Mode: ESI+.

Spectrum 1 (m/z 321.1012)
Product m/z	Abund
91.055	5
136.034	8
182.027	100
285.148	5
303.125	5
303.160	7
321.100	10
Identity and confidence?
Unassigned. Eluted at 5.1 min.

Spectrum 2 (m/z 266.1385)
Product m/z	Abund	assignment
84.081	6	C5H10N+
93.070	19	C7H9+
105.070	4	C8H9+
107.086	4	C8H11+
119.086	6	C9H11+
121.101	36
133.101	6
145.101	15	C11H13+
147.117	75	C11H15+
149.132	46	C11H17+
157.101	5	C12H13+
159.117	10	C12H15+
160.075	5	C10H10NO+
160.111	6
185.096	4	C13H13O+
188.107	79	C12H14NO+
193.122	5
202.122	49	C13H16NO+
203.107	5	C13H15O2+
204.138	4
205.122	4	C13H17O2+
206.117	7
220.133	11	C13H18NO2+
221.116	4
230.117	11	C14H16NO2+
248.128	100	C14H18NO3+
248.164	8
249.112	45
266.139	43	C14H20NO4+ (precursor)
Identity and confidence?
Composition C14H20NO4+; not identified further. Confidence 0.99. Eluted at 5.0 min.

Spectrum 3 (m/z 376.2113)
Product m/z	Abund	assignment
85.065	1	C5H9O+
93.070	2	C7H9+
107.086	4	C8H11+
109.065	1	C7H9O+
125.096	2	C8H13O+
127.076	1	C7H11O2+
153.091	2	C9H13O2+
188.107	1	C12H14NO+
206.117	17	C12H16NO2+
260.147	1
298.179	2
312.196	1	C20H26NO2+
316.191	2	C19H26NO3+
332.222	5	C20H30NO3+
340.191	2	C21H26NO3+
345.174	3
358.201	12	C21H28NO4+
376.212	100	C21H30NO5+ (precursor)
What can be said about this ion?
Composition C21H30NO5+; not identified further. Confidence 1.00. Eluted at 5.0 min.

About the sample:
Source given for the study: environmental samples
Instrument: Q Exactive
Preparation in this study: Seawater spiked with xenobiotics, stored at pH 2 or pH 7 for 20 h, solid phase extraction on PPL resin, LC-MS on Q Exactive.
Material: seawater extracted on PPL resin
Setting: coastal seawater pier
Time: 20 h
Storage ph: 7
Treatment: xenobiotic mix spike
Dose: 0 ng
Project: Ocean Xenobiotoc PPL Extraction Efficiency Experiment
Keywords: DOM, Xenobiotics, PPL Solid Phase Extraction, Extraction Efficiency, Non-Targeted Screening
